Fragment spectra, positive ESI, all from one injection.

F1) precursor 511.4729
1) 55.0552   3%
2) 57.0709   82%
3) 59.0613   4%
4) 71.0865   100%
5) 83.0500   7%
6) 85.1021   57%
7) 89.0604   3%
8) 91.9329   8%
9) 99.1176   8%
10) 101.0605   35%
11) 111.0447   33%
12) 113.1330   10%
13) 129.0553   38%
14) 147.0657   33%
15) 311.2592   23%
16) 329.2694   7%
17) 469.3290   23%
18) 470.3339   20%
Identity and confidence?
The ion is C32H63O4+. Likely class: Fatty Acyls. tR 11.4 min.
Peak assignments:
329.2694 C19H37O4+
311.2592 C19H35O3+
147.0657 C6H11O4+
129.0553 C6H9O3+
113.1330 C8H17+
111.0447 C6H7O2+
101.0605 C5H9O2+
99.1176 C7H15+
85.1021 C6H13+
83.0500 C5H7O+
71.0865 C5H11+
57.0709 C4H9+

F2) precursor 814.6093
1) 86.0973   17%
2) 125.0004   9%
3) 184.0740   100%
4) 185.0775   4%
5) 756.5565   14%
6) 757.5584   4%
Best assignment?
Unassigned. tR 11.2 min.

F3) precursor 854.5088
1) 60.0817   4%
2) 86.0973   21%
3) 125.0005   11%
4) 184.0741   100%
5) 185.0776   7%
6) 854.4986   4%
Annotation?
Unknown. tR 11.4 min.

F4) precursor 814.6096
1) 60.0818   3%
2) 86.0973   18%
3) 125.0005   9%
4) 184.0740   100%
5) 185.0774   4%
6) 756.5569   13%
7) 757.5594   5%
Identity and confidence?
Unassigned. tR 11.3 min.

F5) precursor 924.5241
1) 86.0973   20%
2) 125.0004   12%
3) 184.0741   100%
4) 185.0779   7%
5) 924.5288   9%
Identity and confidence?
No annotation. tR 11.4 min.

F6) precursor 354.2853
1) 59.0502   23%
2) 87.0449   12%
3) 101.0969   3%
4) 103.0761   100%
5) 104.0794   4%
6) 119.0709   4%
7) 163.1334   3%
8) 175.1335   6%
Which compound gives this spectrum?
C17H40NO6+; most likely C17H36O6 as [M+NH4]+. No structure assigned. Likely class: Organooxygen compounds. tR 11.1 min.
Candidates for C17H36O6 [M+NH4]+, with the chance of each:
CCCCOCCOCCOCOCCOCCOCCCC: 42%
none of these: 58%
Peak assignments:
175.1335 C9H19O3+
103.0761 C5H11O2+
87.0449 C4H7O2+
59.0502 C3H7O+

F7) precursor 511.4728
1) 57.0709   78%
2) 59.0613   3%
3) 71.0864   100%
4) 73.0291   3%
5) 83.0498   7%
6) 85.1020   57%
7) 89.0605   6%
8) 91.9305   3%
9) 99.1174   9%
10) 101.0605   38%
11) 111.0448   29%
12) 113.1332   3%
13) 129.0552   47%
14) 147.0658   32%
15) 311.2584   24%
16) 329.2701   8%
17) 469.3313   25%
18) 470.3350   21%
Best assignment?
The ion is C32H63O4+. Likely class: Fatty Acyls. tR 11.1 min.
Peak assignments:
329.2701 C19H37O4+
311.2584 C19H35O3+
147.0658 C6H11O4+
129.0552 C6H9O3+
111.0448 C6H7O2+
101.0605 C5H9O2+
99.1174 C7H15+
85.1020 C6H13+
83.0498 C5H7O+
71.0864 C5H11+
57.0709 C4H9+

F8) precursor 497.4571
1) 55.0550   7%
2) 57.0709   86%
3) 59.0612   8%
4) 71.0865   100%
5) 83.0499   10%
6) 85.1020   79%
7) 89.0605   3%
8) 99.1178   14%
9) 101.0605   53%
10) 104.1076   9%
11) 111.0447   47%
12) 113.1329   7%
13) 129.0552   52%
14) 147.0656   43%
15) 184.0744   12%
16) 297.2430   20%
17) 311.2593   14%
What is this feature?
The ion is C31H61O4+. Likely class: Fatty Acyls. tR 11.0 min.
Peak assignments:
311.2593 C19H35O3+
297.2430 C18H33O3+
147.0656 C6H11O4+
129.0552 C6H9O3+
113.1329 C8H17+
111.0447 C6H7O2+
101.0605 C5H9O2+
99.1178 C7H15+
85.1020 C6H13+
83.0499 C5H7O+
71.0865 C5H11+
57.0709 C4H9+
55.0550 C4H7+

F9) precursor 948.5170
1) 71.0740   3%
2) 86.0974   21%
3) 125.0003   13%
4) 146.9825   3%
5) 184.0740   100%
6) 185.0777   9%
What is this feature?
No confident match or formula. tR 11.4 min.

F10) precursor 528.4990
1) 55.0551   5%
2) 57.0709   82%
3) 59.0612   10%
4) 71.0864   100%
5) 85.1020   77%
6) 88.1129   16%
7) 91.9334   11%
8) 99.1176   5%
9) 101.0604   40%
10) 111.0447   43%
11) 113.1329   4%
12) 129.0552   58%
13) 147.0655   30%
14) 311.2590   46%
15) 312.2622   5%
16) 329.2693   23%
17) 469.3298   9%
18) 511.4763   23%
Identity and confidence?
The ion is C32H66NO4+. Likely class: Fatty Acyls. tR 11.5 min.
Peak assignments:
511.4763 C32H63O4+ (NH3 lost)
329.2693 C19H37O4+
147.0655 C6H11O4+
129.0552 C6H9O3+
113.1329 C8H17+
111.0447 C6H7O2+
101.0604 C5H9O2+
99.1176 C7H15+
85.1020 C6H13+
71.0864 C5H11+
57.0709 C4H9+
55.0551 C4H7+

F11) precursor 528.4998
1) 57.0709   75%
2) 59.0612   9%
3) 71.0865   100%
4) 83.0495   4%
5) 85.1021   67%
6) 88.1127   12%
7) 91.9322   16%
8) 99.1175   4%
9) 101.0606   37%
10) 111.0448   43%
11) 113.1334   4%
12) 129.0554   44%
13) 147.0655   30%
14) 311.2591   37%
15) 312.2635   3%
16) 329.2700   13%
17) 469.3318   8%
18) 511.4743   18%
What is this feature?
The ion is C32H66NO4+. Likely class: Fatty Acyls. tR 11.3 min.
Peak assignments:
511.4743 C32H63O4+ (NH3 lost)
329.2700 C19H37O4+
147.0655 C6H11O4+
129.0554 C6H9O3+
111.0448 C6H7O2+
101.0606 C5H9O2+
85.1021 C6H13+
71.0865 C5H11+
57.0709 C4H9+

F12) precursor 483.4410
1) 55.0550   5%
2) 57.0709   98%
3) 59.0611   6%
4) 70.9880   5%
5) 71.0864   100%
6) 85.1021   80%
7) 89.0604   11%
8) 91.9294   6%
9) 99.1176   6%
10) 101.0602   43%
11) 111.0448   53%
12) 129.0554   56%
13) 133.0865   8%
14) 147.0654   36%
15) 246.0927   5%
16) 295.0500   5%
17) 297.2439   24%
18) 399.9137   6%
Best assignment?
C30H59O4+; most likely C30H58O4 as [M+H]+. No structure assigned. Likely class: Fatty Acyls. tR 11.2 min.
Candidates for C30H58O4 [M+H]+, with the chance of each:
bis(10-methylundecyl) hexanedioate, CC(C)CCCCCCCCCOC(=O)CCCCC(=O)OCCCCCCCCCC(C)C: 24%
didodecyl hexanedioate, CCCCCCCCCCCCOC(=O)CCCCC(=O)OCCCCCCCCCCCC: 9%
bis(2-ethyldecyl) hexanedioate, CCCCCCCCC(CC)COC(=O)CCCCC(=O)OCC(CC)CCCCCCCC: 5%
bis(2-butyloctyl) hexanedioate, CCCCCCC(CCCC)COC(=O)CCCCC(=O)OCC(CCCC)CCCCCC: 4%
none of these: 58%
Peak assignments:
297.2439 C18H33O3+
147.0654 C6H11O4+
129.0554 C6H9O3+
111.0448 C6H7O2+
101.0602 C5H9O2+
99.1176 C7H15+
85.1021 C6H13+
71.0864 C5H11+
57.0709 C4H9+
55.0550 C4H7+

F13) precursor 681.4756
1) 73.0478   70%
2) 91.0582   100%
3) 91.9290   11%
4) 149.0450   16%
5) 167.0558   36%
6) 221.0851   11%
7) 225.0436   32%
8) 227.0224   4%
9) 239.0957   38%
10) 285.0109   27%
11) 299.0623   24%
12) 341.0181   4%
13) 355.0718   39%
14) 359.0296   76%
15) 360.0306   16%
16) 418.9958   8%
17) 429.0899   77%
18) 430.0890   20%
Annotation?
Not annotated. tR 11.4 min.

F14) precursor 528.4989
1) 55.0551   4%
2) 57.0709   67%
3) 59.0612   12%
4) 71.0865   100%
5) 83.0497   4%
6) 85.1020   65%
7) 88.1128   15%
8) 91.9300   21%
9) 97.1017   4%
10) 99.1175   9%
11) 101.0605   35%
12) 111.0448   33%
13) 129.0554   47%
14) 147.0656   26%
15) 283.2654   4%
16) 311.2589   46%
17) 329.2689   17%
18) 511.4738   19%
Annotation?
The ion is C32H66NO4+. Likely class: Fatty Acyls. tR 11.1 min.
Peak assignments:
511.4738 C32H63O4+ (NH3 lost)
329.2689 C19H37O4+
283.2654 C18H35O2+
147.0656 C6H11O4+
129.0554 C6H9O3+
111.0448 C6H7O2+
101.0605 C5H9O2+
99.1175 C7H15+
85.1020 C6H13+
71.0865 C5H11+
57.0709 C4H9+
55.0551 C4H7+

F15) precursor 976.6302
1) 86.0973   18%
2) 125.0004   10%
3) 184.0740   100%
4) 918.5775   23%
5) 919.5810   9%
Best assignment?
No confident match or formula. tR 11.5 min.

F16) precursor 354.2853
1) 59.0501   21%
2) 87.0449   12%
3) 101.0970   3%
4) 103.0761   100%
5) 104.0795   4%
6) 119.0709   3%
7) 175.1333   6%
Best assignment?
C17H40NO6+; most likely C17H36O6 as [M+NH4]+. No structure assigned. Likely class: Organooxygen compounds. tR 11.4 min.
Candidates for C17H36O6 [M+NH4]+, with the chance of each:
CCCCOCCOCCOCOCCOCCOCCCC: 42%
none of these: 58%
Peak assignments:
175.1333 C9H19O3+
103.0761 C5H11O2+
87.0449 C4H7O2+
59.0501 C3H7O+

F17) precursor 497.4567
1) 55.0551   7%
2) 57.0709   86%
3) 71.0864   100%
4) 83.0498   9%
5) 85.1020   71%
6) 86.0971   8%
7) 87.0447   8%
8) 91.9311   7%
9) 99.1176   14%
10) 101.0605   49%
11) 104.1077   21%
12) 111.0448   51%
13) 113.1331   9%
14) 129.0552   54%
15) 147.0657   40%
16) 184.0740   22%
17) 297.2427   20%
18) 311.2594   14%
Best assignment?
The ion is C31H61O4+. Likely class: Fatty Acyls. tR 11.2 min.
Peak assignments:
311.2594 C19H35O3+
297.2427 C18H33O3+
147.0657 C6H11O4+
129.0552 C6H9O3+
113.1331 C8H17+
111.0448 C6H7O2+
101.0605 C5H9O2+
99.1176 C7H15+
87.0447 C4H7O2+
85.1020 C6H13+
83.0498 C5H7O+
71.0864 C5H11+
57.0709 C4H9+
55.0551 C4H7+

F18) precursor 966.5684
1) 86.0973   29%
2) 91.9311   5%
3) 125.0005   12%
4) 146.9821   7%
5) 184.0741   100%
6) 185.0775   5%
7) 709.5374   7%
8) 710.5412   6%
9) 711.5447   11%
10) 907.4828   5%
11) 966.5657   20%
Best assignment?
No confident match or formula. tR 11.4 min.

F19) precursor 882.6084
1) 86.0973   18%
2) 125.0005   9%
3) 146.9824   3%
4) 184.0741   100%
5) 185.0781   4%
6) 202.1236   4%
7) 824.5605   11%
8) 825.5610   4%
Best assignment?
C52H85NO8P+; most likely C52H84NO8P as [M+H]+. No structure assigned. Likely class: Glycerophospholipids. tR 11.1 min.
Peak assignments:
824.5605 C49H79NO7P+ (C3H6O lost)
202.1236 C13H16NO+
125.0005 C2H6O4P+
86.0973 C5H12N+

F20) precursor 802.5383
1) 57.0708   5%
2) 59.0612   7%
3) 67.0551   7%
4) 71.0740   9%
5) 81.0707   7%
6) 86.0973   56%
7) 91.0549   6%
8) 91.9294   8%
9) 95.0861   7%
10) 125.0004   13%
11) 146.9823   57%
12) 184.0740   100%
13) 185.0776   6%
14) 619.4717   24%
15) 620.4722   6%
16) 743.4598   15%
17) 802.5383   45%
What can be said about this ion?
The ion is C44H78NNaO8P+. Likely class: Glycerophospholipids. tR 11.1 min.
Peak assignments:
802.5383 C44H78NNaO8P+ precursor
146.9823 C2H5NaO4P+
95.0861 C7H11+
91.0549 C7H7+
86.0973 C5H12N+
81.0707 C6H9+
67.0551 C5H7+
57.0708 C4H9+

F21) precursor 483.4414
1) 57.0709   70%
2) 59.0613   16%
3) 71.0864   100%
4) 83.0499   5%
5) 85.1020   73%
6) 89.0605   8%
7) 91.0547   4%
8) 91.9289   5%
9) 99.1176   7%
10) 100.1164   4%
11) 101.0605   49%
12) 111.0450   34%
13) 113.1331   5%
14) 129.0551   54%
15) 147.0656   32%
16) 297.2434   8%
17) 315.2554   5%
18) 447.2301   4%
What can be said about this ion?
C30H59O4+; most likely C30H58O4 as [M+H]+. No structure assigned. Likely class: Fatty Acyls. tR 11.5 min.
Candidates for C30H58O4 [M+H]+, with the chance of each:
bis(10-methylundecyl) hexanedioate, CC(C)CCCCCCCCCOC(=O)CCCCC(=O)OCCCCCCCCCC(C)C: 24%
didodecyl hexanedioate, CCCCCCCCCCCCOC(=O)CCCCC(=O)OCCCCCCCCCCCC: 9%
bis(2-ethyldecyl) hexanedioate, CCCCCCCCC(CC)COC(=O)CCCCC(=O)OCC(CC)CCCCCCCC: 5%
bis(2-butyloctyl) hexanedioate, CCCCCCC(CCCC)COC(=O)CCCCC(=O)OCC(CCCC)CCCCCC: 4%
none of these: 58%
Peak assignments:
315.2554 C18H35O4+
297.2434 C18H33O3+
147.0656 C6H11O4+
129.0551 C6H9O3+
113.1331 C8H17+
111.0450 C6H7O2+
101.0605 C5H9O2+
99.1176 C7H15+
91.0547 C7H7+
85.1020 C6H13+
83.0499 C5H7O+
71.0864 C5H11+
57.0709 C4H9+

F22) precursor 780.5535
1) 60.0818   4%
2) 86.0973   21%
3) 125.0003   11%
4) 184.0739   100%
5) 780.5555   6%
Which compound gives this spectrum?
Level 3: PC 36:5 | C44H78NO8P | [M+H]+. Only the total of carbons and double bonds is known. tR 11.2 min.
Peak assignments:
780.5555 C44H79NO8P+ precursor
125.0003 C2H6O4P+
86.0973 C5H12N+

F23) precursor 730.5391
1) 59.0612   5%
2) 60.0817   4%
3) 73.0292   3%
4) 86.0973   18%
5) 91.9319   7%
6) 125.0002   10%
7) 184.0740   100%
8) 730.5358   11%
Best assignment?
Fragments are those of a phosphatidylcholine. Mass fits PC 32:2, C40H76NO8P, as [M+H]+. Sum composition; the individual chains are not resolved. tR 11.5 min.
Peak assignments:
730.5358 C40H77NO8P+ precursor
125.0002 C2H6O4P+
86.0973 C5H12N+

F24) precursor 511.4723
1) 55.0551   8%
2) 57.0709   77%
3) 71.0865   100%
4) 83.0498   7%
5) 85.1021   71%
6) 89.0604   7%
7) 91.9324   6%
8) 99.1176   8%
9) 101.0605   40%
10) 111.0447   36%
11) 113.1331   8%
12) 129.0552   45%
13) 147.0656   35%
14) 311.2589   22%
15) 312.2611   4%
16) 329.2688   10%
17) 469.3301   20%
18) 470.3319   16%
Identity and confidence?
The ion is C32H63O4+. Likely class: Fatty Acyls. tR 11.2 min.
Peak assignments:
329.2688 C19H37O4+
311.2589 C19H35O3+
147.0656 C6H11O4+
129.0552 C6H9O3+
113.1331 C8H17+
111.0447 C6H7O2+
101.0605 C5H9O2+
99.1176 C7H15+
85.1021 C6H13+
83.0498 C5H7O+
71.0865 C5H11+
57.0709 C4H9+
55.0551 C4H7+

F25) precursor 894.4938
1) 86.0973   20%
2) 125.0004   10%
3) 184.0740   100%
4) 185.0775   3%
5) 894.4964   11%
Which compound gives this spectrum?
Not annotated. tR 11.2 min.

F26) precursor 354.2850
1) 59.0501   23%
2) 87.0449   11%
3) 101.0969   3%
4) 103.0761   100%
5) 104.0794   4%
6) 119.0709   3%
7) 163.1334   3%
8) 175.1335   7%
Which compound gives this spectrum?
C17H40NO6+; most likely C17H36O6 as [M+NH4]+. No structure assigned. Likely class: Organooxygen compounds. tR 11.2 min.
Candidates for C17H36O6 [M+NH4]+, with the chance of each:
CCCCOCCOCCOCOCCOCCOCCCC: 42%
none of these: 58%
Peak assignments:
175.1335 C9H19O3+
103.0761 C5H11O2+
87.0449 C4H7O2+
59.0501 C3H7O+

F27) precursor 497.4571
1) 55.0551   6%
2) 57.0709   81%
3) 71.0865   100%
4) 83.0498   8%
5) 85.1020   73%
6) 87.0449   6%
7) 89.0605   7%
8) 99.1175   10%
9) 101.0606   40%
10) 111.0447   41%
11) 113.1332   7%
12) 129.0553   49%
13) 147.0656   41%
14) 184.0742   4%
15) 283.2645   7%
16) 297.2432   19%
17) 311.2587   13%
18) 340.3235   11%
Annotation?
The ion is C31H61O4+. Likely class: Fatty Acyls. tR 11.3 min.
Peak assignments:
311.2587 C19H35O3+
297.2432 C18H33O3+
283.2645 C18H35O2+
147.0656 C6H11O4+
129.0553 C6H9O3+
113.1332 C8H17+
111.0447 C6H7O2+
101.0606 C5H9O2+
99.1175 C7H15+
87.0449 C4H7O2+
85.1020 C6H13+
83.0498 C5H7O+
71.0865 C5H11+
57.0709 C4H9+
55.0551 C4H7+

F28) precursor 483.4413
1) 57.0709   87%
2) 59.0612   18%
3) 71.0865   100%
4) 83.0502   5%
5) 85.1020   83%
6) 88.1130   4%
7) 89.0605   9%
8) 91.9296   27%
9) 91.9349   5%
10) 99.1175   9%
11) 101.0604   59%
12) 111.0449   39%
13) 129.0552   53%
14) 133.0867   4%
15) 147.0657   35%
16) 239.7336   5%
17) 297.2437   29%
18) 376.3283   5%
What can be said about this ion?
C30H59O4+; most likely C30H58O4 as [M+H]+. No structure assigned. Likely class: Fatty Acyls. tR 11.0 min.
Candidates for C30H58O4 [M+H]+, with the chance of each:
bis(10-methylundecyl) hexanedioate, CC(C)CCCCCCCCCOC(=O)CCCCC(=O)OCCCCCCCCCC(C)C: 24%
didodecyl hexanedioate, CCCCCCCCCCCCOC(=O)CCCCC(=O)OCCCCCCCCCCCC: 9%
bis(2-ethyldecyl) hexanedioate, CCCCCCCCC(CC)COC(=O)CCCCC(=O)OCC(CC)CCCCCCCC: 5%
bis(2-butyloctyl) hexanedioate, CCCCCCC(CCCC)COC(=O)CCCCC(=O)OCC(CCCC)CCCCCC: 4%
none of these: 58%
Peak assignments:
297.2437 C18H33O3+
147.0657 C6H11O4+
129.0552 C6H9O3+
111.0449 C6H7O2+
101.0604 C5H9O2+
99.1175 C7H15+
85.1020 C6H13+
83.0502 C5H7O+
71.0865 C5H11+
57.0709 C4H9+

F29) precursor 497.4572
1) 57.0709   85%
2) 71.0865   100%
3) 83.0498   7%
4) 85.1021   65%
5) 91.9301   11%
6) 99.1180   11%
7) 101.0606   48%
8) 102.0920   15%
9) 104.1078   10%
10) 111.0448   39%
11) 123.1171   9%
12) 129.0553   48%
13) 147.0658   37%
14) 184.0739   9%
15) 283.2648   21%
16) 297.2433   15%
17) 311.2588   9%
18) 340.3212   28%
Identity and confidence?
The ion is C31H61O4+. Likely class: Fatty Acyls. tR 11.5 min.
Peak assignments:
311.2588 C19H35O3+
297.2433 C18H33O3+
283.2648 C18H35O2+
147.0658 C6H11O4+
129.0553 C6H9O3+
123.1171 C9H15+
111.0448 C6H7O2+
101.0606 C5H9O2+
99.1180 C7H15+
85.1021 C6H13+
83.0498 C5H7O+
71.0865 C5H11+
57.0709 C4H9+

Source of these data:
Sample origin: Homo sapiens
Mass spectrometer: Q-Exactive
Preparation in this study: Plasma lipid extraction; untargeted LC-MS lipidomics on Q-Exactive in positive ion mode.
Method: positive mode LC-MS, Q-Exactive
Material: plasma
Clinical group: early-stage lung cancer
Study: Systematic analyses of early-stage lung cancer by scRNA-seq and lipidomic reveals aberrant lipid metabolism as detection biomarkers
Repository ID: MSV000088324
